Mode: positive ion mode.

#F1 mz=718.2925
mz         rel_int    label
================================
51.9472    42
91.0551    46         C7H7+
113.0093   49
115.0393   42         C5H7O3+
131.0495   680        C9H7O+
137.0599   189        C8H9O2+
147.0438   75         C9H7O2+
151.0756   94         C9H11O2+
161.0599   789        C10H9O2+
163.0753   1000       C10H11O2+
175.0757   61         C11H11O2+
179.0699   395        C10H11O3+
187.0766   84
217.1367   40
291.1028   63         C19H15O3+
311.1277   248        C19H19O4+
341.1378   65         C20H21O5+
352.1611   47         C14H26NO9+
Likely formula C32H44O17 ([M+NH4]+, ion C32H48NO17+). It comes off at 210 s.
Candidates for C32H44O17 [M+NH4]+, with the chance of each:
COc1cc(C=CCOC2OC(CO)C(O)C(O)C2O)ccc1OC(CO)C(O)c1ccc(OC2OC(CO)C(O)C(O)C2O)c(OC)c1, p=0.14
COc1cc(C=CCO)ccc1OC(CO)C(OC1OC(CO)C(O)C(O)C1O)c1ccc(OC2OC(CO)C(O)C(O)C2O)c(OC)c1 (in silico), p=0.03
not listed, p=0.83

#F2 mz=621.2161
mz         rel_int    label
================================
205.0482   49         C9H10NaO4+
459.1650   234        C24H27O9+
516.2225   45
528.6436   57
621.2156   1000       C28H38NaO14+ (precursor)
Composition C28H38NaO14+; not identified further. It comes off at 199 s.

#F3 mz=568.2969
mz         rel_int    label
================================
83.0497    192        C5H7O+
85.0290    417        C4H5O2+
95.0496    196        C6H7O+
97.0289    92         C5H5O2+
99.0445    77         C5H7O2+
107.0857   77         C8H11+
109.0651   121        C7H9O+
109.1015   136        C8H13+
121.1013   142        C9H13+
125.0961   45         C8H13O+
127.0390   166        C6H7O3+
133.1013   236        C10H13+
135.0803   92         C9H11O+
135.1168   52         C10H15+
139.1118   78         C9H15O+
145.0496   361        C6H9O4+
147.1168   56         C11H15+
149.1325   118        C11H17+
151.1117   91         C10H15O+
153.0910   174        C9H13O2+
163.0603   82         C6H11O5+
163.1480   110        C12H19+
167.1430   105        C11H19O+
173.1325   247        C13H17+
191.1430   492        C13H19O+
209.1535   1000       C13H21O2+
227.1642   76         C13H23O3+
353.1946   43
Likely formula C25H42O13 ([M+NH4]+, ion C25H46NO13+). It comes off at 224 s.

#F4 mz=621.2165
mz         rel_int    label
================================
59.0516    50
62.0675    56
226.1553   54
459.1621   282        C22H28NaO9+
621.2150   1000       C28H38NaO14+ (precursor)
Composition C28H38NaO14+; not identified further. It comes off at 128 s.

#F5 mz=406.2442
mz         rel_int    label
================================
85.0290    75         C4H5O2+
85.0654    75         C5H9O+
93.0705    49         C7H9+
105.0704   65         C8H9+
107.0859   77         C8H11+
119.0858   116        C9H11+
121.1016   67         C9H13+
131.0857   185        C10H11+
133.1011   128        C10H13+
135.0806   99         C9H11O+
145.0495   61         C6H9O4+
147.1168   82         C11H15+
149.1328   48         C11H17+
161.1323   147        C12H17+
163.1485   144        C12H19+
173.1325   1000       C13H17+
175.1482   368        C13H19+
191.1068   57         C12H15O2+
191.1430   933        C13H19O+
193.1583   54         C13H21O+
209.1172   81         C12H17O3+
209.1543   43         C13H21O2+
226.2165   61         C14H28NO+
227.1276   126        C12H19O4+
244.2275   142        C14H30NO2+
Likely formula C19H32O8 ([M+NH4]+, ion C19H36NO8+). Likely class: Prenol lipids. It comes off at 213 s.

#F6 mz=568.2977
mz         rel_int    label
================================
66.9268    55
82.8769    95
85.0289    220        C4H5O2+
93.0704    75         C7H9+
107.0857   109        C8H11+
121.1011   118        C9H13+
127.0394   68         C6H7O3+
131.0857   143        C10H11+
133.1011   142        C10H13+
135.0805   138        C9H11O+
145.0493   206        C6H9O4+
147.1170   88         C11H15+
161.1328   120        C12H17+
163.1483   113        C12H19+
173.1323   1000       C13H17+
174.9412   63
175.1487   107        C13H19+
191.1431   938        C13H19O+
209.1534   126        C13H21O2+
342.3206   65
356.3839   61
492.0106   69
Likely formula C25H42O13 ([M+NH4]+, ion C25H46NO13+). It comes off at 122 s.

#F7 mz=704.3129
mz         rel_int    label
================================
51.9425    48
133.0654   240        C9H9O+
137.0596   1000       C8H9O2+
151.0757   127        C9H11O2+
163.0755   564        C10H11O2+
203.1078   81
219.1012   334        C13H15O3+
220.1058   164
295.1320   391
327.1584   796
345.1691   86         C20H25O5+
Likely formula C32H46O16 ([M+NH4]+, ion C32H50NO16+). Likely class: Lignan glycosides. It comes off at 219 s.
Candidates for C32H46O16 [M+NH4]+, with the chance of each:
Secoisolariciresinol diglucoside, COc1cc(CC(COC2OC(CO)C(O)C(O)C2O)C(COC2OC(CO)C(O)C(O)C2O)Cc2ccc(O)c(OC)c2)ccc1O, p=0.30
COc1cc(CC(C)(OC2OC(CO)C(O)C(O)C2O)C(C)(Cc2ccc(O)c(OC)c2)OC2OC(CO)C(O)C(O)C2O)ccc1O, p=0.05
not listed, p=0.65

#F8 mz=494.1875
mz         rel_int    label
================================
69.0341    61         C4H5O+
85.0290    1000       C4H5O2+
91.0394    89         C3H7O3+
97.0289    211        C5H5O2+
109.0287   76         C6H5O2+
121.0287   66         C7H5O2+
127.0391   415        C6H7O3+
145.0495   875        C6H9O4+
153.0546   552        C8H9O3+
163.0600   221        C6H11O5+
Likely formula C20H28O13 ([M+NH4]+, ion C20H32NO13+). It comes off at 218 s.
Candidates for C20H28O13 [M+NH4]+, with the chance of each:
COC(=O)c1ccc(OC2OC(CO)C(O)C(O)C2OC2OC(CO)C(O)C(O)C2O)cc1, p=0.09
COC(=O)c1ccc(OC2OC(CO)C(OC3OC(CO)C(O)C(O)C3O)C(O)C2O)cc1, p=0.07
COC(=O)c1ccccc1OC1OC(COC2OC(CO)C(O)C(O)C2O)C(O)C(O)C1O (in silico), p=0.07
COC(=O)c1ccccc1OC1OC(CO)C(O)C(O)C1OC1OC(CO)C(O)C(O)C1O, p=0.04
COC(=O)c1ccccc1OC1OC(CO)C(OC2OC(CO)C(O)C(O)C2O)C(O)C1O, p=0.03
not listed, p=0.70

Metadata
Organism: Asplenium musifolium
Mass spectrometer: Orbitrap Fusion
This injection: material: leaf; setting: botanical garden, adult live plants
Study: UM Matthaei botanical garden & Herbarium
Tags: Plant peptides
MassIVE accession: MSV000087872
